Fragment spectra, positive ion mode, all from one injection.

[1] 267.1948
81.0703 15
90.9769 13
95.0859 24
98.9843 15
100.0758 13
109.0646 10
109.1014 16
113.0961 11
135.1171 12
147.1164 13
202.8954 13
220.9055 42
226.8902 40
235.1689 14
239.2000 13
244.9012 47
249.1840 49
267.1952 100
Composition C16H27O3+; not identified further. (p = 0.94). Retention 22.4 min. Energy setting: 25.
Peak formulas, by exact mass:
81.0703: C6H9+
95.0859: C7H11+
109.0646: C7H9O+
109.1014: C8H13+
113.0961: C7H13O+
135.1171: C10H15+
147.1164: C11H15+
235.1689: C15H23O2+ loss of CH4O
239.2000: C15H27O2+ loss of CO
249.1840: C16H25O2+ loss of H2O
267.1952: C16H27O3+ precursor

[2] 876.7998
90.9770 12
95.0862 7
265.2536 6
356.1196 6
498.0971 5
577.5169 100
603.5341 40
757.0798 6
[M+NH4]+ of TG 52:2, C55H102O6 (rule-based lipid annotation). Retention 22.4 min. Energy setting: 25.
Peak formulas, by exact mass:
95.0862: C7H11+
265.2536: C18H33O+
603.5341: C39H71O4+

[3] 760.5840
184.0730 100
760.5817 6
Fragments are those of a phosphatidylcholine. Mass fits PC 34:1, C42H82NO8P, as [M+H]+. Retention 22.5 min. Energy setting: 25.
Peak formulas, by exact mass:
184.0730: C5H15NO4P+
760.5817: C42H83NO8P+ precursor

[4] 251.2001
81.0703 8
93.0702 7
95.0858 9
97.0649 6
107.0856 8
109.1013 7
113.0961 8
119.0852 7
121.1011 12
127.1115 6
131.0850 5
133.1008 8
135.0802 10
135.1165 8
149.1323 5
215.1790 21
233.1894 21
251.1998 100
Composition C16H27O2+; not identified further. (p = 1.00). Retention 22.4 min. Energy setting: 25.
Peak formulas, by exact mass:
81.0703: C6H9+
93.0702: C7H9+
95.0858: C7H11+
97.0649: C6H9O+
107.0856: C8H11+
109.1013: C8H13+
113.0961: C7H13O+
119.0852: C9H11+
121.1011: C9H13+
127.1115: C8H15O+
131.0850: C10H11+
133.1008: C10H13+
135.0802: C9H11O+
135.1165: C10H15+
149.1323: C11H17+
215.1790: C16H23+ loss of 2 H2O
233.1894: C16H25O+ loss of H2O
251.1998: C16H27O2+ precursor

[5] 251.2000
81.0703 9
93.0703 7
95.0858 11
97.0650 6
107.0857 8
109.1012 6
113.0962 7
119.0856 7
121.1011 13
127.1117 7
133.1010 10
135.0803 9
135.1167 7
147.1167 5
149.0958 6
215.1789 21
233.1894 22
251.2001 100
Composition C16H27O2+; not identified further. (p = 1.00). Retention 22.5 min. Energy setting: 25.
Peak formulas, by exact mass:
81.0703: C6H9+
93.0703: C7H9+
95.0858: C7H11+
97.0650: C6H9O+
107.0857: C8H11+
109.1012: C8H13+
113.0962: C7H13O+
119.0856: C9H11+
121.1011: C9H13+
127.1117: C8H15O+
133.1010: C10H13+
135.0803: C9H11O+
135.1167: C10H15+
147.1167: C11H15+
149.0958: C10H13O+
215.1789: C16H23+ loss of 2 H2O
233.1894: C16H25O+ loss of H2O
251.2001: C16H27O2+ precursor

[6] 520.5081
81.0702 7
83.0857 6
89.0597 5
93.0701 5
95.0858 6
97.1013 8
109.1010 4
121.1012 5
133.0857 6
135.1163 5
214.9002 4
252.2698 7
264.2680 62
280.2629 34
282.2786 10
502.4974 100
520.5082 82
[M+H-H2O]+ of Cer 18:1;O2/16:0, C34H67NO3 (rule-based lipid annotation). Retention 22.4 min. Energy setting: 25.
Peak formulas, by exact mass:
81.0702: C6H9+
83.0857: C6H11+
93.0701: C7H9+
95.0858: C7H11+
97.1013: C7H13+
109.1010: C8H13+
121.1012: C9H13+
135.1163: C10H15+
264.2680: C18H34N+
280.2629: C18H34NO+
282.2786: C18H36NO+
502.4974: C34H64NO+ loss of H2O
520.5082: C34H66NO2+ precursor

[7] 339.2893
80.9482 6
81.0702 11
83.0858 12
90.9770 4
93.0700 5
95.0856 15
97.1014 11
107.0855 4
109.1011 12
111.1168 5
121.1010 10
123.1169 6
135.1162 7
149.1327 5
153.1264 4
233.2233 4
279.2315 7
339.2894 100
Composition C21H39O3+; not identified further. Likely class: Glycerolipids. (p = 1.00). Retention 22.4 min. Energy setting: 25.
Peak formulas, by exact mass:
81.0702: C6H9+
83.0858: C6H11+
93.0700: C7H9+
95.0856: C7H11+
97.1014: C7H13+
107.0855: C8H11+
109.1011: C8H13+
111.1168: C8H15+
121.1010: C9H13+
123.1169: C9H15+
135.1162: C10H15+
149.1327: C11H17+
279.2315: C18H31O2+ loss of C3H8O
339.2894: C21H39O3+ precursor

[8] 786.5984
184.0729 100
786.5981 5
Level 3: PC 36:2 | C44H84NO8P | [M+H]+. Retention 22.5 min. Energy setting: 25.
Peak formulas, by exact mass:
184.0729: C5H15NO4P+
786.5981: C44H85NO8P+ precursor

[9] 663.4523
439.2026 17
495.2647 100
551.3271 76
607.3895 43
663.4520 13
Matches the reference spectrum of Tris(2,4-di-tert-butylphenyl)phosphate. Formula C42H63O4P, ion [M+H]+, structure CC(C)(C)c1ccc(OP(=O)(Oc2ccc(C(C)(C)C)cc2C(C)(C)C)Oc2ccc(C(C)(C)C)cc2C(C)(C)C)c(C(C)(C)C)c1. Compound class: Organic phosphoric acids and derivatives. Retention 22.4 min. Energy setting: 25.
Peak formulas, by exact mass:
439.2026: C26H32O4P+
495.2647: C30H40O4P+
551.3271: C34H48O4P+
607.3895: C38H56O4P+ loss of C4H8
663.4520: C42H64O4P+ precursor

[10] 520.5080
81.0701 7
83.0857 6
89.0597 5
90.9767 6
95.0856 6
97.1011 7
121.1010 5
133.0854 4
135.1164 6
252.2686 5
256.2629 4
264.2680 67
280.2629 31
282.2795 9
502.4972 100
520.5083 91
ceramide; Cer 18:1;O2/16:0; C34H67NO3; [M+H-H2O]+. Retention 22.5 min. Energy setting: 25.
Peak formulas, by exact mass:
81.0701: C6H9+
83.0857: C6H11+
95.0856: C7H11+
97.1011: C7H13+
121.1010: C9H13+
135.1164: C10H15+
252.2686: C17H34N+
256.2629: C16H34NO+
264.2680: C18H34N+
280.2629: C18H34NO+
282.2795: C18H36NO+
502.4972: C34H64NO+ loss of H2O
520.5083: C34H66NO2+ precursor

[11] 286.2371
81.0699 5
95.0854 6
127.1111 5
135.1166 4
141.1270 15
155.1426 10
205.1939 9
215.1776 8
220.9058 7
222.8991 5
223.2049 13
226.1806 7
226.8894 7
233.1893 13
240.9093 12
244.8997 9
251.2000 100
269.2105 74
C16H32NO3+; most likely C16H28O3 as [M+NH4]+. No structure assigned. (p = 0.84). Retention 22.4 min. Energy setting: 25.
Peak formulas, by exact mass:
81.0699: C6H9+
95.0854: C7H11+
127.1111: C8H15O+
135.1166: C10H15+
141.1270: C9H17O+
155.1426: C10H19O+
223.2049: C15H27O+ loss of CH5NO2
226.1806: C13H24NO2+ loss of C3H8O
233.1893: C16H25O+ loss of 2 H2O + NH3
251.2000: C16H27O2+ loss of H2O + NH3
269.2105: C16H29O3+ loss of NH3

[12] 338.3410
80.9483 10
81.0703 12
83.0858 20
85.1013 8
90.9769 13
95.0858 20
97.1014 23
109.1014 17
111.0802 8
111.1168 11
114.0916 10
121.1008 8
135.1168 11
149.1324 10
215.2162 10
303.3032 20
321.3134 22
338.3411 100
Lipid FA 22:1 amide (C22H43NO, [M+H]+); chains and positions are not fixed. (p = 0.93). Retention 22.5 min. Energy setting: 25.
Peak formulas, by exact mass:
81.0703: C6H9+
83.0858: C6H11+
85.1013: C6H13+
95.0858: C7H11+
97.1014: C7H13+
109.1014: C8H13+
111.0802: C7H11O+
111.1168: C8H15+
114.0916: C6H12NO+
121.1008: C9H13+
135.1168: C10H15+
149.1324: C11H17+
338.3411: C22H44NO+ precursor

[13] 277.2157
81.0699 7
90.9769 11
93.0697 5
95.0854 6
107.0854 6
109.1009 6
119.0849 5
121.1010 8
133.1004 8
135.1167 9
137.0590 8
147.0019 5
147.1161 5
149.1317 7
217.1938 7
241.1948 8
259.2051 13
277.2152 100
Composition C18H29O2+; not identified further. (p = 1.00). Retention 22.3 min. Energy setting: 25.
Peak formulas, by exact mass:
81.0699: C6H9+
93.0697: C7H9+
95.0854: C7H11+
107.0854: C8H11+
109.1009: C8H13+
119.0849: C9H11+
121.1010: C9H13+
133.1004: C10H13+
135.1167: C10H15+
137.0590: C8H9O2+
147.1161: C11H15+
149.1317: C11H17+
241.1948: C18H25+ loss of 2 H2O
259.2051: C18H27O+ loss of H2O
277.2152: C18H29O2+ precursor

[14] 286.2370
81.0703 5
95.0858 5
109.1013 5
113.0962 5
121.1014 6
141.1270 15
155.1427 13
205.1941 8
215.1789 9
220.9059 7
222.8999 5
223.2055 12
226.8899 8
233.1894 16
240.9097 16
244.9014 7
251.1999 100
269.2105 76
C16H32NO3+; most likely C16H28O3 as [M+NH4]+. No structure assigned. (p = 0.83). Retention 22.5 min. Energy setting: 25.
Peak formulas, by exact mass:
81.0703: C6H9+
95.0858: C7H11+
109.1013: C8H13+
113.0962: C7H13O+
121.1014: C9H13+
141.1270: C9H17O+
155.1427: C10H19O+
215.1789: C16H23+ loss of H9NO3
223.2055: C15H27O+ loss of CH5NO2
233.1894: C16H25O+ loss of 2 H2O + NH3
251.1999: C16H27O2+ loss of H2O + NH3
269.2105: C16H29O3+ loss of NH3

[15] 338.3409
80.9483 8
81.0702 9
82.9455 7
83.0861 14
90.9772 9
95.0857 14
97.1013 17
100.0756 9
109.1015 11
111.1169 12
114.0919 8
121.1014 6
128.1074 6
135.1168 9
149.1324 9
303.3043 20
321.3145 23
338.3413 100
Lipid FA 22:1 amide (C22H43NO, [M+H]+); chains and positions are not fixed. (p = 0.94). Retention 22.4 min. Energy setting: 25.
Peak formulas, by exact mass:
81.0702: C6H9+
83.0861: C6H11+
95.0857: C7H11+
97.1013: C7H13+
100.0756: C5H10NO+
109.1015: C8H13+
111.1169: C8H15+
114.0919: C6H12NO+
121.1014: C9H13+
128.1074: C7H14NO+
135.1168: C10H15+
149.1324: C11H17+
303.3043: C22H39+ loss of H2O + NH3
321.3145: C22H41O+ loss of NH3
338.3413: C22H44NO+ precursor

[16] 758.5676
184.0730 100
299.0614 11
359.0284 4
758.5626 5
Level 3: PC 34:2 | C42H80NO8P | [M+H]+. Sum composition; the individual chains are not resolved. Retention 22.5 min. Energy setting: 25.
Peak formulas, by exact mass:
184.0730: C5H15NO4P+
758.5626: C42H81NO8P+ precursor

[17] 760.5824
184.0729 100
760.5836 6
phosphatidylcholine; PC 34:1; C42H82NO8P; [M+H]+. Retention 22.4 min. Energy setting: 25.
Peak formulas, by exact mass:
184.0729: C5H15NO4P+
760.5836: C42H83NO8P+ precursor

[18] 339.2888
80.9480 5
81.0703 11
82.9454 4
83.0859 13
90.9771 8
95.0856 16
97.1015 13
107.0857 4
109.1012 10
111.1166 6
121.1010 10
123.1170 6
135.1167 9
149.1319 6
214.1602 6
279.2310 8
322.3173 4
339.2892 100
Composition C21H39O3+; not identified further. Likely class: Glycerolipids. (p = 1.00). Retention 22.5 min. Energy setting: 25.
Peak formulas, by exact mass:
81.0703: C6H9+
83.0859: C6H11+
95.0856: C7H11+
97.1015: C7H13+
107.0857: C8H11+
109.1012: C8H13+
111.1166: C8H15+
121.1010: C9H13+
123.1170: C9H15+
135.1167: C10H15+
149.1319: C11H17+
279.2310: C18H31O2+ loss of C3H8O
339.2892: C21H39O3+ precursor

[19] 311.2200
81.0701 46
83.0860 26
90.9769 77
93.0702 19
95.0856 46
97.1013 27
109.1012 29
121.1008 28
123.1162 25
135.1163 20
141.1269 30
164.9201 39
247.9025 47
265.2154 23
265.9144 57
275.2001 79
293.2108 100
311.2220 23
Composition C18H31O4+; not identified further. (p = 0.98). Retention 22.4 min. Energy setting: 25.
Peak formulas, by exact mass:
81.0701: C6H9+
83.0860: C6H11+
93.0702: C7H9+
95.0856: C7H11+
97.1013: C7H13+
109.1012: C8H13+
121.1008: C9H13+
123.1162: C9H15+
135.1163: C10H15+
141.1269: C9H17O+
265.2154: C17H29O2+ loss of CH2O2
275.2001: C18H27O2+ loss of 2 H2O
293.2108: C18H29O3+ loss of H2O
311.2220: C18H31O4+ precursor

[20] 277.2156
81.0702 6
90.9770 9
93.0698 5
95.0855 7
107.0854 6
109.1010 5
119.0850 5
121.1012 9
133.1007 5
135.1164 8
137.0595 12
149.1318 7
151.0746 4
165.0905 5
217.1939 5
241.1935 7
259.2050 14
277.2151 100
Composition C18H29O2+; not identified further. (p = 1.00). Retention 22.5 min. Energy setting: 25.
Peak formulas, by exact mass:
81.0702: C6H9+
93.0698: C7H9+
95.0855: C7H11+
107.0854: C8H11+
109.1010: C8H13+
119.0850: C9H11+
121.1012: C9H13+
133.1007: C10H13+
135.1164: C10H15+
137.0595: C8H9O2+
149.1318: C11H17+
151.0746: C9H11O2+
165.0905: C10H13O2+
259.2050: C18H27O+ loss of H2O
277.2151: C18H29O2+ precursor

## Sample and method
Sample origin: Homo sapiens
Instrument: ABI Sciex 6600 TripleTOF
Study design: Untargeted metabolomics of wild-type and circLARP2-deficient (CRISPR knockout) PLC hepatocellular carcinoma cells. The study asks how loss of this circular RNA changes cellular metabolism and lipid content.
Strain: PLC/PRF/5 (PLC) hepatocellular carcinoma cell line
Material: Cultured cells
Genotype: circLARP2 knockout
Sample: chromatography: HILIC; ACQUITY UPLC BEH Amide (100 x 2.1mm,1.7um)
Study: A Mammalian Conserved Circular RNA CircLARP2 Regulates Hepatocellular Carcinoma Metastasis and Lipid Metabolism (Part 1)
